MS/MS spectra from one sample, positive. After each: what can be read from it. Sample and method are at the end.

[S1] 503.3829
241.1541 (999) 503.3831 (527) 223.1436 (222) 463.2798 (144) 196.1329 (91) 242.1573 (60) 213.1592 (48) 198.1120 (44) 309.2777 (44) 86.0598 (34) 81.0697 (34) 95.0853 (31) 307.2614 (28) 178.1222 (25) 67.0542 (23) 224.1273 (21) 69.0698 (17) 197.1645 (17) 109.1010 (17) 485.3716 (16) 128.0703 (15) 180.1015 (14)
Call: Formula only (level 4): C30H50N2O4, [M+H]+. Eluted at 8.6 min.
Peak assignments: 196.1329 = C11H18NO2+; 198.1120 = C10H16NO3+; 213.1592 = C11H21N2O2+; 223.1436 = C12H19N2O2+; 241.1541 = C12H21N2O3+; 309.2777 = C20H37O2+; 503.3831 = C30H51N2O4+ (precursor)

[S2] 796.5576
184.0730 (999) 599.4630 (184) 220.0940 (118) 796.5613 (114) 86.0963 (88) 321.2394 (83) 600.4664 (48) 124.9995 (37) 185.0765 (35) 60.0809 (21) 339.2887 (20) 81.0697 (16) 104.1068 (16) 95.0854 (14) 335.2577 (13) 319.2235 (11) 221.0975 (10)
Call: No confident match or formula. Eluted at 8.9 min.

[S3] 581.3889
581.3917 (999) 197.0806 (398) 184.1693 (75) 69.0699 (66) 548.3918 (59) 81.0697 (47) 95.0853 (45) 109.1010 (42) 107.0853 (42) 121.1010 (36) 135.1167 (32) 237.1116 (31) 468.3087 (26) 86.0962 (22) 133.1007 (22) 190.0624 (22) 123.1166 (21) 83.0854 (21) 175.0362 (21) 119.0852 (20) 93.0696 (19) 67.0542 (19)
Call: Level 4: C30H52N4O7 | [M+H]+. Eluted at 9.0 min.
Peak assignments: 67.0542 = C5H7+; 69.0699 = C5H9+; 81.0697 = C6H9+; 83.0854 = C6H11+; 86.0962 = C5H12N+; 93.0696 = C7H9+; 95.0853 = C7H11+; 107.0853 = C8H11+; 109.1010 = C8H13+; 119.0852 = C9H11+; 123.1166 = C9H15+; 133.1007 = C10H13+; 135.1167 = C10H15+; 184.1693 = C11H22NO+; 197.0806 = C10H13O4+; 237.1116 = C13H17O4+; 581.3917 = C30H53N4O7+ (precursor)

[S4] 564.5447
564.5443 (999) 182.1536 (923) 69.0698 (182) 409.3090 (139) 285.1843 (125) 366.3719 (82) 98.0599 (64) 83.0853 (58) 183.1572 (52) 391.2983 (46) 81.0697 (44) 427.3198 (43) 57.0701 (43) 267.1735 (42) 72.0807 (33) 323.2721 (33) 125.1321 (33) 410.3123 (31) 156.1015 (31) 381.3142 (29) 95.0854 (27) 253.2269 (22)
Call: Formula C35H69N3O2 ([M+H]+), rings plus double bonds: 3. No structure assigned. Eluted at 9.0 min.
Peak assignments: 57.0701 = C4H9+; 69.0698 = C5H9+; 81.0697 = C6H9+; 83.0853 = C6H11+; 98.0599 = C5H8NO+; 182.1536 = C11H20NO+; 366.3719 = C24H48NO+; 564.5443 = C35H70N3O2+ (precursor)

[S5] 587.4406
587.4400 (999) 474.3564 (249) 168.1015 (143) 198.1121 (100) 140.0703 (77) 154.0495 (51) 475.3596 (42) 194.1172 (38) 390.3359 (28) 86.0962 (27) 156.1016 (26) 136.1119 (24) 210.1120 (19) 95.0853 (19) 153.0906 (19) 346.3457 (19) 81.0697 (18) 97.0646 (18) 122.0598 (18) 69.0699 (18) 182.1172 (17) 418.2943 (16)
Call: C35H59N2O5+; most likely C35H58N2O5 as [M+H]+. No structure assigned. Estimated probability 0.71. Eluted at 9.4 min.
Peak assignments: 69.0699 = C5H9+; 81.0697 = C6H9+; 86.0962 = C5H12N+; 95.0853 = C7H11+; 97.0646 = C6H9O+; 122.0598 = C7H8NO+; 136.1119 = C9H14N+; 140.0703 = C7H10NO2+; 153.0906 = C9H13O2+; 154.0495 = C7H8NO3+; 156.1016 = C8H14NO2+; 168.1015 = C9H14NO2+; 182.1172 = C10H16NO2+; 194.1172 = C11H16NO2+; 198.1121 = C10H16NO3+; 210.1120 = C11H16NO3+; 346.3457 = C24H44N+; 390.3359 = C25H44NO2+; 418.2943 = C25H40NO4+; 474.3564 = C29H48NO4+; 587.4400 = C35H59N2O5+ (precursor)

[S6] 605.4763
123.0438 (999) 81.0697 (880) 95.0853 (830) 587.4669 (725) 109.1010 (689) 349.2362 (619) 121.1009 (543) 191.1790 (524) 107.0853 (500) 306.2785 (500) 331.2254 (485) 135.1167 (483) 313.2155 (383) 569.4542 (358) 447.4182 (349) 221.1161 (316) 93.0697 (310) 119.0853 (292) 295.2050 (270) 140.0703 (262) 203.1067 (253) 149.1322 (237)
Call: C37H65O6+; most likely C37H64O6 as [M+H]+. No structure assigned. Estimated probability 0.96. Eluted at 10.1 min.
Peak assignments: 81.0697 = C6H9+; 93.0697 = C7H9+; 95.0853 = C7H11+; 107.0853 = C8H11+; 109.1010 = C8H13+; 119.0853 = C9H11+; 123.0438 = C7H7O2+; 135.1167 = C10H15+; 149.1322 = C11H17+; 191.1790 = C14H23+; 203.1067 = C13H15O2+; 221.1161 = C13H17O3+; 295.2050 = C21H27O+; 313.2155 = C21H29O2+; 331.2254 = C21H31O3+; 349.2362 = C21H33O4+; 447.4182 = C30H55O2+; 569.4542 = C37H61O4+ (2 H2O lost); 587.4669 = C37H63O5+ (H2O lost)

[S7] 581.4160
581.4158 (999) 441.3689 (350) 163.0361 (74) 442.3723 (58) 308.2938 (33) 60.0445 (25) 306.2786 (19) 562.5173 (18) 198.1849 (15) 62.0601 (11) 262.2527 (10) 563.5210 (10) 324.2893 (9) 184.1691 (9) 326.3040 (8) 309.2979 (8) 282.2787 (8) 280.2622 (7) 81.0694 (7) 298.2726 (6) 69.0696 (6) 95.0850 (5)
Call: Composition C35H58NaO5+; not identified further. Another ion of the same compound would help confirm this. Estimated probability 0.97. Eluted at 10.3 min.
Peak assignments: 163.0361 = C7H8NaO3+; 441.3689 = C28H50NaO2+; 581.4158 = C35H58NaO5+ (precursor)

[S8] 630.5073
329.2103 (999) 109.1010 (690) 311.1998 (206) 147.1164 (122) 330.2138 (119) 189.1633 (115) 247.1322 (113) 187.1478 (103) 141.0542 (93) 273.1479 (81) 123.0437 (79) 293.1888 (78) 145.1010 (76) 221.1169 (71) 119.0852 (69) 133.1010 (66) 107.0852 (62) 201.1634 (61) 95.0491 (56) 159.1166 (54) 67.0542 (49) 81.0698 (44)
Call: C39H68NO5+; most likely C39H64O5 as [M+NH4]+. No structure assigned. Estimated probability 0.81. Eluted at 10.5 min.
Peak assignments: 67.0542 = C5H7+; 81.0698 = C6H9+; 95.0491 = C6H7O+; 107.0852 = C8H11+; 109.1010 = C8H13+; 119.0852 = C9H11+; 123.0437 = C7H7O2+; 133.1010 = C10H13+; 141.0542 = C7H9O3+; 145.1010 = C11H13+; 147.1164 = C11H15+; 159.1166 = C12H15+; 187.1478 = C14H19+; 189.1633 = C14H21+; 201.1634 = C15H21+; 221.1169 = C13H17O3+; 247.1322 = C15H19O3+; 273.1479 = C17H21O3+; 293.1888 = C21H25O+; 311.1998 = C21H27O2+; 329.2103 = C21H29O3+

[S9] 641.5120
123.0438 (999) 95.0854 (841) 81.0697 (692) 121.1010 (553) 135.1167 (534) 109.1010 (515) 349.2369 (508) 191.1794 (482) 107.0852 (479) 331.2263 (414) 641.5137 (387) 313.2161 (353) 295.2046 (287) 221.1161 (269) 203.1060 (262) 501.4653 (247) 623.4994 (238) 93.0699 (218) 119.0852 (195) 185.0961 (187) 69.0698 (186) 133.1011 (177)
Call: Formula C41H68O5 ([M+H]+), rings plus double bonds: 8. No structure assigned. Eluted at 10.7 min.
Peak assignments: 69.0698 = C5H9+; 81.0697 = C6H9+; 93.0699 = C7H9+; 95.0854 = C7H11+; 107.0852 = C8H11+; 109.1010 = C8H13+; 119.0852 = C9H11+; 123.0438 = C7H7O2+; 133.1011 = C10H13+; 135.1167 = C10H15+; 185.0961 = C13H13O+; 191.1794 = C14H23+; 203.1060 = C13H15O2+; 221.1161 = C13H17O3+; 295.2046 = C21H27O+; 313.2161 = C21H29O2+; 331.2263 = C21H31O3+; 349.2369 = C21H33O4+; 501.4653 = C34H61O2+; 641.5137 = C41H69O5+ (precursor)

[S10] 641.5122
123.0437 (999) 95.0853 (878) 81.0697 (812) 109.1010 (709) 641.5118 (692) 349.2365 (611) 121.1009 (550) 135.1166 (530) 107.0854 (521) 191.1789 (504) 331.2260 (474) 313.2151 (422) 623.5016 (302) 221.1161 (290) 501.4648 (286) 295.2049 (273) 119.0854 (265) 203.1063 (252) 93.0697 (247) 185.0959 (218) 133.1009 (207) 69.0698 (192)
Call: Formula C41H68O5 ([M+H]+), rings plus double bonds: 8. No structure assigned. Eluted at 11.5 min.
Peak assignments: 69.0698 = C5H9+; 81.0697 = C6H9+; 93.0697 = C7H9+; 95.0853 = C7H11+; 107.0854 = C8H11+; 109.1010 = C8H13+; 119.0854 = C9H11+; 123.0437 = C7H7O2+; 133.1009 = C10H13+; 135.1166 = C10H15+; 185.0959 = C13H13O+; 191.1789 = C14H23+; 203.1063 = C13H15O2+; 221.1161 = C13H17O3+; 295.2049 = C21H27O+; 313.2151 = C21H29O2+; 331.2260 = C21H31O3+; 349.2365 = C21H33O4+; 501.4648 = C34H61O2+; 623.5016 = C41H67O4+ (H2O lost); 641.5118 = C41H69O5+ (precursor)

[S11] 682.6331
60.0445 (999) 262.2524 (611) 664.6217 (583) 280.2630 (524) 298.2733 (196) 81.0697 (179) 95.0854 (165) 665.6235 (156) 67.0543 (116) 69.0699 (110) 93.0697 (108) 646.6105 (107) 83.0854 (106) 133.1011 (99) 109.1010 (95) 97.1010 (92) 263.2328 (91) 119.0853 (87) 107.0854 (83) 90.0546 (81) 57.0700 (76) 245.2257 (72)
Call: Composition C42H84NO5+; not identified further. Estimated probability 1.00. Eluted at 11.7 min.
Peak assignments: 57.0700 = C4H9+; 60.0445 = C2H6NO+; 67.0543 = C5H7+; 69.0699 = C5H9+; 81.0697 = C6H9+; 83.0854 = C6H11+; 90.0546 = C3H8NO2+; 93.0697 = C7H9+; 95.0854 = C7H11+; 97.1010 = C7H13+; 107.0854 = C8H11+; 109.1010 = C8H13+; 119.0853 = C9H11+; 133.1011 = C10H13+; 245.2257 = C18H29+; 262.2524 = C18H32N+; 280.2630 = C18H34NO+; 298.2733 = C18H36NO2+; 646.6105 = C42H80NO3+ (2 H2O lost); 664.6217 = C42H82NO4+ (H2O lost)

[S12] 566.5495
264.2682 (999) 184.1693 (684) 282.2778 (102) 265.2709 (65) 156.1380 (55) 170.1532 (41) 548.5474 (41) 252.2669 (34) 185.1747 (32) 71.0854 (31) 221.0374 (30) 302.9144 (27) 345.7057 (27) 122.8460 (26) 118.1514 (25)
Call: Lipid: Cer 18:1;O2/18:0 (C36H71NO3, [M+H]+). Eluted at 11.7 min.
Peak assignments: 156.1380 = C9H18NO+; 170.1532 = C10H20NO+; 184.1693 = C11H22NO+; 264.2682 = C18H34N+; 282.2778 = C18H36NO+

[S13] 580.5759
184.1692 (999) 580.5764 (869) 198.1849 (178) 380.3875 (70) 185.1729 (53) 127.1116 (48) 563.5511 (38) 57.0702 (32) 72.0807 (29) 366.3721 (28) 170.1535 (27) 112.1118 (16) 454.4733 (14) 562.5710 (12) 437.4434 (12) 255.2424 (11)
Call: C36H74N3O2+; most likely C36H73N3O2 as [M+H]+. No structure assigned. Estimated probability 0.86. Eluted at 12.0 min.
Peak assignments: 127.1116 = C8H15O+; 184.1692 = C11H22NO+; 198.1849 = C12H24NO+; 380.3875 = C25H50NO+; 580.5764 = C36H74N3O2+ (precursor)

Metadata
Source: Alternaria
MS platform: Q Exactive
Time: 3 weeks
Method: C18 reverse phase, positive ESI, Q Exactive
Material: fungal culture extract
Extract: ethyl acetate
Project: Chemical and Genetic Fungal Diversity
Keywords: LCMS, ALTERNARIA
Repository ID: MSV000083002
